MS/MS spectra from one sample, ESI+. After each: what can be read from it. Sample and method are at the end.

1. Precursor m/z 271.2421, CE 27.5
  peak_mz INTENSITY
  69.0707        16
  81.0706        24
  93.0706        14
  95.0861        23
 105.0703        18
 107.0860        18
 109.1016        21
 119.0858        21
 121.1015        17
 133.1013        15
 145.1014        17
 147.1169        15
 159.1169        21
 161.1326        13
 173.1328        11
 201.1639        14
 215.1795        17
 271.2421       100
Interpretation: Ion formula C20H31+; adduct and structure open.
Assigned peaks: 271.2421 C20H31+ (precursor); 215.1795 C16H23+; 201.1639 C15H21+; 173.1328 C13H17+; 161.1326 C12H17+; 159.1169 C12H15+; 147.1169 C11H15+; 145.1014 C11H13+; 133.1013 C10H13+; 121.1015 C9H13+; 119.0858 C9H11+; 109.1016 C8H13+; 107.0860 C8H11+; 105.0703 C8H9+; 95.0861 C7H11+; 93.0706 C7H9+; 81.0706 C6H9+; 69.0707 C5H9+

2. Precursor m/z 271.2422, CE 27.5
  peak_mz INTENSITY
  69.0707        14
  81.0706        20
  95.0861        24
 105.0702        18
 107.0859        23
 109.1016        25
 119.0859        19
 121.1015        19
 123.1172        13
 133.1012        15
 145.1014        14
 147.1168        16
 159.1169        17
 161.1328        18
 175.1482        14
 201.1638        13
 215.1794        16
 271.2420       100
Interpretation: Ion formula C20H31+; adduct and structure open.
Assigned peaks: 271.2420 C20H31+ (precursor); 215.1794 C16H23+; 201.1638 C15H21+; 175.1482 C13H19+; 161.1328 C12H17+; 159.1169 C12H15+; 147.1168 C11H15+; 145.1014 C11H13+; 133.1012 C10H13+; 123.1172 C9H15+; 121.1015 C9H13+; 119.0859 C9H11+; 109.1016 C8H13+; 107.0859 C8H11+; 105.0702 C8H9+; 95.0861 C7H11+; 81.0706 C6H9+; 69.0707 C5H9+

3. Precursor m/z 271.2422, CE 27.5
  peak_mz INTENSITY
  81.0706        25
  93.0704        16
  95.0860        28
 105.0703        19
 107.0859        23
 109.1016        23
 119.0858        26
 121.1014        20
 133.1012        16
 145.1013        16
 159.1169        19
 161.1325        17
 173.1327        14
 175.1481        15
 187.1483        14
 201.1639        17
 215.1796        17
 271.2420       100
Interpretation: Ion formula C20H31+; adduct and structure open.
Assigned peaks: 271.2420 C20H31+ (precursor); 215.1796 C16H23+; 201.1639 C15H21+; 187.1483 C14H19+; 175.1481 C13H19+; 173.1327 C13H17+; 161.1325 C12H17+; 159.1169 C12H15+; 145.1013 C11H13+; 133.1012 C10H13+; 121.1014 C9H13+; 119.0858 C9H11+; 109.1016 C8H13+; 107.0859 C8H11+; 105.0703 C8H9+; 95.0860 C7H11+; 93.0704 C7H9+; 81.0706 C6H9+

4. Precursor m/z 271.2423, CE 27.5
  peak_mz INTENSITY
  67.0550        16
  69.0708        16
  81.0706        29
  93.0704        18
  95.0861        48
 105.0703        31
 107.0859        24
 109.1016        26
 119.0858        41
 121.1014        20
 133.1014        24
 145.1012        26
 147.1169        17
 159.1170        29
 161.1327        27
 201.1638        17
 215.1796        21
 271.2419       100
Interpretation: Ion formula C20H31+; adduct and structure open.
Assigned peaks: 271.2419 C20H31+ (precursor); 215.1796 C16H23+; 201.1638 C15H21+; 161.1327 C12H17+; 159.1170 C12H15+; 147.1169 C11H15+; 145.1012 C11H13+; 133.1014 C10H13+; 121.1014 C9H13+; 119.0858 C9H11+; 109.1016 C8H13+; 107.0859 C8H11+; 105.0703 C8H9+; 95.0861 C7H11+; 93.0704 C7H9+; 81.0706 C6H9+; 69.0708 C5H9+; 67.0550 C5H7+

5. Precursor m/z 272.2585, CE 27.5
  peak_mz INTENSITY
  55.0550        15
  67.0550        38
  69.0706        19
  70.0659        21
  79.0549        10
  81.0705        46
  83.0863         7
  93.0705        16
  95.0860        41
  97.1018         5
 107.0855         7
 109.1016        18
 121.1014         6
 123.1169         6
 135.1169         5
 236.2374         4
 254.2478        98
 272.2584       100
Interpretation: Likely formula C16H33NO2 ([M+H]+, ion C16H34NO2+).
Assigned peaks: 272.2584 C16H34NO2+ (precursor); 254.2478 C16H32NO+; 236.2374 C16H30N+; 135.1169 C10H15+; 123.1169 C9H15+; 121.1014 C9H13+; 109.1016 C8H13+; 107.0855 C8H11+; 97.1018 C7H13+; 95.0860 C7H11+; 93.0705 C7H9+; 83.0863 C6H11+; 81.0705 C6H9+; 79.0549 C6H7+; 70.0659 C4H8N+; 69.0706 C5H9+; 67.0550 C5H7+; 55.0550 C4H7+
Chance of each structure for C16H33NO2 [M+H]+: CCC(O)CCCCCCCC1CCC(O)C(C)N1 (in silico) 11%; CC(O)CCCCCCCCC1CCC(O)C(C)N1 (in silico) 9%; other 80%

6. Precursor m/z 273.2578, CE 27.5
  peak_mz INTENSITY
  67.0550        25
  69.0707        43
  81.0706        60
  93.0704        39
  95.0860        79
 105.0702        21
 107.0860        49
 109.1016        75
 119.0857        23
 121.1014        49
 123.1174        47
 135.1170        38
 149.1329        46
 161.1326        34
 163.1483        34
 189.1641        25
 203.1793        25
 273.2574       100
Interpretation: Ion formula C20H33+; adduct and structure open.
Assigned peaks: 273.2574 C20H33+ (precursor); 203.1793 C15H23+; 189.1641 C14H21+; 163.1483 C12H19+; 161.1326 C12H17+; 149.1329 C11H17+; 135.1170 C10H15+; 123.1174 C9H15+; 121.1014 C9H13+; 119.0857 C9H11+; 109.1016 C8H13+; 107.0860 C8H11+; 105.0702 C8H9+; 95.0860 C7H11+; 93.0704 C7H9+; 81.0706 C6H9+; 69.0707 C5H9+; 67.0550 C5H7+

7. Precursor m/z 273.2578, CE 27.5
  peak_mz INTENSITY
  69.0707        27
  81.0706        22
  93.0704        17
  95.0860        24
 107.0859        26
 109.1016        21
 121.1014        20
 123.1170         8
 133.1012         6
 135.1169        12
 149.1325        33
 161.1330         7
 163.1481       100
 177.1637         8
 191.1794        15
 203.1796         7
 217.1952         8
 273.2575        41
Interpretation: Ion formula C20H33+; adduct and structure open.
Assigned peaks: 273.2575 C20H33+ (precursor); 217.1952 C16H25+; 203.1796 C15H23+; 191.1794 C14H23+; 177.1637 C13H21+; 163.1481 C12H19+; 161.1330 C12H17+; 149.1325 C11H17+; 135.1169 C10H15+; 133.1012 C10H13+; 123.1170 C9H15+; 121.1014 C9H13+; 109.1016 C8H13+; 107.0859 C8H11+; 95.0860 C7H11+; 93.0704 C7H9+; 81.0706 C6H9+; 69.0707 C5H9+

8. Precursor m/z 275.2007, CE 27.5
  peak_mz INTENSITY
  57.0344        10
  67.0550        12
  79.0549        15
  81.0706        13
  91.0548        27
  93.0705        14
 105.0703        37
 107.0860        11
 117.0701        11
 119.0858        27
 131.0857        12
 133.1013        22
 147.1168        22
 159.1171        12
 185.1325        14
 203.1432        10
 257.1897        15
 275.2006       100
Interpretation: Ion formula C18H27O2+; adduct and structure open. Class: Fatty Acyls.
Assigned peaks: 275.2006 C18H27O2+ (precursor); 257.1897 C18H25O+; 203.1432 C14H19O+; 185.1325 C14H17+; 159.1171 C12H15+; 147.1168 C11H15+; 133.1013 C10H13+; 131.0857 C10H11+; 119.0858 C9H11+; 117.0701 C9H9+; 107.0860 C8H11+; 105.0703 C8H9+; 93.0705 C7H9+; 91.0548 C7H7+; 81.0706 C6H9+; 79.0549 C6H7+; 67.0550 C5H7+; 57.0344 C3H5O+

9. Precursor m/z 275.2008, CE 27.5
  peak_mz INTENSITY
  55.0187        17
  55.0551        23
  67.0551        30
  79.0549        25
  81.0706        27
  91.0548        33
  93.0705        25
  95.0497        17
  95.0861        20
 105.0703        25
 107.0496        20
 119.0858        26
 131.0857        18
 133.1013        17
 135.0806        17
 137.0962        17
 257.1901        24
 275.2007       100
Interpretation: Ion formula C18H27O2+; adduct and structure open. Class: Fatty Acyls.
Assigned peaks: 275.2007 C18H27O2+ (precursor); 257.1901 C18H25O+; 137.0962 C9H13O+; 135.0806 C9H11O+; 133.1013 C10H13+; 131.0857 C10H11+; 119.0858 C9H11+; 107.0496 C7H7O+; 105.0703 C8H9+; 95.0861 C7H11+; 95.0497 C6H7O+; 93.0705 C7H9+; 91.0548 C7H7+; 81.0706 C6H9+; 79.0549 C6H7+; 67.0551 C5H7+; 55.0551 C4H7+; 55.0187 C3H3O+

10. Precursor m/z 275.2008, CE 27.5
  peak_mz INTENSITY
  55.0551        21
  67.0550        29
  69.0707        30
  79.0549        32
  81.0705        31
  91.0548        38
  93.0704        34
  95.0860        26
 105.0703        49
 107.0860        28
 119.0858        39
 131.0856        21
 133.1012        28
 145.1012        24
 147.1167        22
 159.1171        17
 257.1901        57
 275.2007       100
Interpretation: Ion formula C18H27O2+; adduct and structure open. Class: Fatty Acyls.
Assigned peaks: 275.2007 C18H27O2+ (precursor); 257.1901 C18H25O+; 159.1171 C12H15+; 147.1167 C11H15+; 145.1012 C11H13+; 133.1012 C10H13+; 131.0856 C10H11+; 119.0858 C9H11+; 107.0860 C8H11+; 105.0703 C8H9+; 95.0860 C7H11+; 93.0704 C7H9+; 91.0548 C7H7+; 81.0705 C6H9+; 79.0549 C6H7+; 69.0707 C5H9+; 67.0550 C5H7+; 55.0551 C4H7+

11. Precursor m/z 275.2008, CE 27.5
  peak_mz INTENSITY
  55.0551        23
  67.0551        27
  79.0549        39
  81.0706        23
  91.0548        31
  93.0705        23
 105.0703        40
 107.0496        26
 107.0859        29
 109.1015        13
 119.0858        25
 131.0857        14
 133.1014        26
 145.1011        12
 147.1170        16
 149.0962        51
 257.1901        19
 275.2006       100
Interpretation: Ion formula C18H27O2+; adduct and structure open. Class: Fatty Acyls.
Assigned peaks: 275.2006 C18H27O2+ (precursor); 257.1901 C18H25O+; 149.0962 C10H13O+; 147.1170 C11H15+; 145.1011 C11H13+; 133.1014 C10H13+; 131.0857 C10H11+; 119.0858 C9H11+; 109.1015 C8H13+; 107.0859 C8H11+; 107.0496 C7H7O+; 105.0703 C8H9+; 93.0705 C7H9+; 91.0548 C7H7+; 81.0706 C6H9+; 79.0549 C6H7+; 67.0551 C5H7+; 55.0551 C4H7+

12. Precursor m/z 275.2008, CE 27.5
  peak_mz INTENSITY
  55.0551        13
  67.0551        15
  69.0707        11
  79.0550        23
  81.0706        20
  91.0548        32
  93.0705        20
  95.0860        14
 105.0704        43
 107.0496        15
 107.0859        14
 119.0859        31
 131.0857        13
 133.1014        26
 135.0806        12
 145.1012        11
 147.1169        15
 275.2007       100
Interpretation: Ion formula C18H27O2+; adduct and structure open. Class: Fatty Acyls.
Assigned peaks: 275.2007 C18H27O2+ (precursor); 147.1169 C11H15+; 145.1012 C11H13+; 135.0806 C9H11O+; 133.1014 C10H13+; 131.0857 C10H11+; 119.0859 C9H11+; 107.0859 C8H11+; 107.0496 C7H7O+; 105.0704 C8H9+; 95.0860 C7H11+; 93.0705 C7H9+; 91.0548 C7H7+; 81.0706 C6H9+; 79.0550 C6H7+; 69.0707 C5H9+; 67.0551 C5H7+; 55.0551 C4H7+

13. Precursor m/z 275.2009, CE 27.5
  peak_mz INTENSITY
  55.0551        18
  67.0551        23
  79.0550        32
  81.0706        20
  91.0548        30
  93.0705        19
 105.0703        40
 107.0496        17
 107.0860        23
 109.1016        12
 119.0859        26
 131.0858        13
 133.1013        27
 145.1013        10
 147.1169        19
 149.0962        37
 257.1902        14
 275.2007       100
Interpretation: Ion formula C18H27O2+; adduct and structure open. Class: Fatty Acyls.
Assigned peaks: 275.2007 C18H27O2+ (precursor); 257.1902 C18H25O+; 149.0962 C10H13O+; 147.1169 C11H15+; 145.1013 C11H13+; 133.1013 C10H13+; 131.0858 C10H11+; 119.0859 C9H11+; 109.1016 C8H13+; 107.0860 C8H11+; 107.0496 C7H7O+; 105.0703 C8H9+; 93.0705 C7H9+; 91.0548 C7H7+; 81.0706 C6H9+; 79.0550 C6H7+; 67.0551 C5H7+; 55.0551 C4H7+

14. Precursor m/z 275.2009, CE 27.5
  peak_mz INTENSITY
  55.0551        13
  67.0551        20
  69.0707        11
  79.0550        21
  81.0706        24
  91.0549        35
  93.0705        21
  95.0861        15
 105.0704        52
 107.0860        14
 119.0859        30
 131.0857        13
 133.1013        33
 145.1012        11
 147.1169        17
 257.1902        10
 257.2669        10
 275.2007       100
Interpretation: Ion formula C18H27O2+; adduct and structure open. Class: Fatty Acyls.
Assigned peaks: 275.2007 C18H27O2+ (precursor); 257.1902 C18H25O+; 147.1169 C11H15+; 145.1012 C11H13+; 133.1013 C10H13+; 131.0857 C10H11+; 119.0859 C9H11+; 107.0860 C8H11+; 105.0704 C8H9+; 95.0861 C7H11+; 93.0705 C7H9+; 91.0549 C7H7+; 81.0706 C6H9+; 79.0550 C6H7+; 69.0707 C5H9+; 67.0551 C5H7+; 55.0551 C4H7+

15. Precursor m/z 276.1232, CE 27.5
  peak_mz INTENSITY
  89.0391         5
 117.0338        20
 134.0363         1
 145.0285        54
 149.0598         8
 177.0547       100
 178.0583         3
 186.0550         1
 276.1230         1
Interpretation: Ion formula C15H18NO4+; adduct and structure open.
Assigned peaks: 276.1230 C15H18NO4+ (precursor); 177.0547 C10H9O3+; 149.0598 C9H9O2+; 145.0285 C9H5O2+; 117.0338 C8H5O+; 89.0391 C7H5+

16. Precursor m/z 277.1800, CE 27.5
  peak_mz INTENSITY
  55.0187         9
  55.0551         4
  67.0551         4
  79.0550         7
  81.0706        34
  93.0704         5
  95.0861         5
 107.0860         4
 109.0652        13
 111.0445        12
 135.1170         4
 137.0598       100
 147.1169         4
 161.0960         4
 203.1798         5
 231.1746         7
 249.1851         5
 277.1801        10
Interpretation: Ion formula C17H25O3+; adduct and structure open.
Assigned peaks: 277.1801 C17H25O3+ (precursor); 249.1851 C16H25O2+; 231.1746 C16H23O+; 203.1798 C15H23+; 161.0960 C11H13O+; 147.1169 C11H15+; 137.0598 C8H9O2+; 135.1170 C10H15+; 111.0445 C6H7O2+; 109.0652 C7H9O+; 107.0860 C8H11+; 95.0861 C7H11+; 93.0704 C7H9+; 81.0706 C6H9+; 79.0550 C6H7+; 55.0551 C4H7+; 55.0187 C3H3O+

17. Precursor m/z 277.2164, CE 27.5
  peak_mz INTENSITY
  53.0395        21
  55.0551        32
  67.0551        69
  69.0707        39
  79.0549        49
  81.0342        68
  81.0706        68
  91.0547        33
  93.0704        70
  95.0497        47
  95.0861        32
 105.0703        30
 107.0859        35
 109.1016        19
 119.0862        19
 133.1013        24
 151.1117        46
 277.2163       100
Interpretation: Ion formula C18H29O2+; adduct and structure open.
Assigned peaks: 277.2163 C18H29O2+ (precursor); 151.1117 C10H15O+; 133.1013 C10H13+; 119.0862 C9H11+; 109.1016 C8H13+; 107.0859 C8H11+; 105.0703 C8H9+; 95.0861 C7H11+; 95.0497 C6H7O+; 93.0704 C7H9+; 91.0547 C7H7+; 81.0706 C6H9+; 81.0342 C5H5O+; 79.0549 C6H7+; 69.0707 C5H9+; 67.0551 C5H7+; 55.0551 C4H7+; 53.0395 C4H5+

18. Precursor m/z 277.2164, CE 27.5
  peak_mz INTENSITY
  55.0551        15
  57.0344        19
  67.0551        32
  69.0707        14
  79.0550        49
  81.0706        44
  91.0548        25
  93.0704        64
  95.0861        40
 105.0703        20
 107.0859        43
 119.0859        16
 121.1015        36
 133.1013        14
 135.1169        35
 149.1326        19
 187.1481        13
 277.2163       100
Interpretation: Ion formula C18H29O2+; adduct and structure open.
Assigned peaks: 277.2163 C18H29O2+ (precursor); 187.1481 C14H19+; 149.1326 C11H17+; 135.1169 C10H15+; 133.1013 C10H13+; 121.1015 C9H13+; 119.0859 C9H11+; 107.0859 C8H11+; 105.0703 C8H9+; 95.0861 C7H11+; 93.0704 C7H9+; 91.0548 C7H7+; 81.0706 C6H9+; 79.0550 C6H7+; 69.0707 C5H9+; 67.0551 C5H7+; 57.0344 C3H5O+; 55.0551 C4H7+

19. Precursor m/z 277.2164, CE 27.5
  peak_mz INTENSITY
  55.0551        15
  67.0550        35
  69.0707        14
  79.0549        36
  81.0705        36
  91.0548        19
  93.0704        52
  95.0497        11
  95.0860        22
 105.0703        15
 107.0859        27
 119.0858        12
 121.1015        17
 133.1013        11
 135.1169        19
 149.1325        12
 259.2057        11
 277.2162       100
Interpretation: Ion formula C18H29O2+; adduct and structure open.
Assigned peaks: 277.2162 C18H29O2+ (precursor); 259.2057 C18H27O+; 149.1325 C11H17+; 135.1169 C10H15+; 133.1013 C10H13+; 121.1015 C9H13+; 119.0858 C9H11+; 107.0859 C8H11+; 105.0703 C8H9+; 95.0860 C7H11+; 95.0497 C6H7O+; 93.0704 C7H9+; 91.0548 C7H7+; 81.0705 C6H9+; 79.0549 C6H7+; 69.0707 C5H9+; 67.0550 C5H7+; 55.0551 C4H7+

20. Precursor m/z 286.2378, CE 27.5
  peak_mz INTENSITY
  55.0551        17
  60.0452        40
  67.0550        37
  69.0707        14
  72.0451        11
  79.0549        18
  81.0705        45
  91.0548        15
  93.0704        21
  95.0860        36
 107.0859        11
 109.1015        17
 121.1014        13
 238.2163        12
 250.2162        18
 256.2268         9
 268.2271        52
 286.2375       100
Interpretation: Ion formula C16H32NO3+; adduct and structure open.
Assigned peaks: 286.2375 C16H32NO3+ (precursor); 268.2271 C16H30NO2+; 256.2268 C15H30NO2+; 250.2162 C16H28NO+; 238.2163 C15H28NO+; 121.1014 C9H13+; 109.1015 C8H13+; 107.0859 C8H11+; 95.0860 C7H11+; 93.0704 C7H9+; 91.0548 C7H7+; 81.0705 C6H9+; 79.0549 C6H7+; 72.0451 C3H6NO+; 69.0707 C5H9+; 67.0550 C5H7+; 60.0452 C2H6NO+; 55.0551 C4H7+

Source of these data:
Study organism: Sagittaria trifolia
Instrument: Q Exactive
Dataset: Reference metabolome of Sagittaria trifolia, several tissues, redundant spectra removed
